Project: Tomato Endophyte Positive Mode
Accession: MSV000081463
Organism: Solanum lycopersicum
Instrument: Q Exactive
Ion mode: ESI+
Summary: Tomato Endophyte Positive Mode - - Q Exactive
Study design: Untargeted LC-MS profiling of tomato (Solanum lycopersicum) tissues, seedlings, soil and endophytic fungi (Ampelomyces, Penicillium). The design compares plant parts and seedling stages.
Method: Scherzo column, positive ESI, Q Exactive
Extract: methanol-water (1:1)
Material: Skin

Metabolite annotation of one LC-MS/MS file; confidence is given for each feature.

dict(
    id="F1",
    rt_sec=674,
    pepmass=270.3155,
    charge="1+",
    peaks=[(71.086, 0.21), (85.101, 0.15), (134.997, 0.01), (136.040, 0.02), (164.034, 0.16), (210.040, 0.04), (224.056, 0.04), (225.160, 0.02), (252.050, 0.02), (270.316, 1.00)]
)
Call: The ion is C18H40N+. Class: Organonitrogen compounds.
Assigned peaks: 71.086: C5H11+; 85.101: C6H13+; 270.316: C18H40N+ (precursor)

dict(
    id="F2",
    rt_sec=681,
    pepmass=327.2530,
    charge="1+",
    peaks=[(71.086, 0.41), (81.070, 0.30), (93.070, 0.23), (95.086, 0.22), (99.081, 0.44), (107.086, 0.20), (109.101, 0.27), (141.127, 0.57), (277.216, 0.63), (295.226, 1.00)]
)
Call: C19H35O4+; most likely C19H34O4 as [M+H]+. No structure assigned.
Assigned peaks: 71.086: C5H11+; 81.070: C6H9+; 93.070: C7H9+; 95.086: C7H11+; 99.081: C6H11O+; 107.086: C8H11+; 109.101: C8H13+; 141.127: C9H17O+; 277.216: C18H29O2+ loss of CH6O2; 295.226: C18H31O3+ loss of CH4O
Candidates for C19H34O4 [M+H]+, with the chance of each: CCCCCC(=O)CCCC(=O)CCCCCCCC(=O)OC (in silico): 12%; not listed: 88%

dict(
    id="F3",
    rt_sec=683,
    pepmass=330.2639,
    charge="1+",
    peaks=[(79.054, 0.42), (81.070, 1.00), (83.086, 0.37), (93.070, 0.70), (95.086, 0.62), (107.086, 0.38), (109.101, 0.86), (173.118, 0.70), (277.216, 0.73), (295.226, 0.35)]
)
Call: The ion is C18H36NO4+.
Assigned peaks: 79.054: C6H7+; 81.070: C6H9+; 83.086: C6H11+; 93.070: C7H9+; 95.086: C7H11+; 107.086: C8H11+; 109.101: C8H13+; 173.118: C9H17O3+; 277.216: C18H29O2+ loss of 2 H2O + NH3; 295.226: C18H31O3+ loss of H2O + NH3

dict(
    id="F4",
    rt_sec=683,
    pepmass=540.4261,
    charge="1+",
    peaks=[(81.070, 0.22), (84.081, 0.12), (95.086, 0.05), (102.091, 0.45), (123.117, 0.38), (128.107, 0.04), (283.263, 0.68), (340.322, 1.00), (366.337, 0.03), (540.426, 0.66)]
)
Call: The ion is C31H58NO6+.
Assigned peaks: 81.070: C6H9+; 84.081: C5H10N+; 95.086: C7H11+; 102.091: C5H12NO+; 123.117: C9H15+; 283.263: C18H35O2+; 340.322: C21H42NO2+; 540.426: C31H58NO6+ (precursor)

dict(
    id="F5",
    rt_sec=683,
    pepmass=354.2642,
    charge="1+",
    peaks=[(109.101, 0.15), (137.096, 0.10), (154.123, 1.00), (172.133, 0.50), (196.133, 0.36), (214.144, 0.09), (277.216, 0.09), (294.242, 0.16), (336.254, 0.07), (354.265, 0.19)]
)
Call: The ion is C20H36NO4+.
Assigned peaks: 109.101: C8H13+; 137.096: C9H13O+; 154.123: C9H16NO+; 172.133: C9H18NO2+; 196.133: C11H18NO2+; 214.144: C11H20NO3+; 277.216: C18H29O2+ loss of C2H7NO2; 294.242: C18H32NO2+ loss of C2H4O2; 336.254: C20H34NO3+ loss of H2O; 354.265: C20H36NO4+ (precursor)
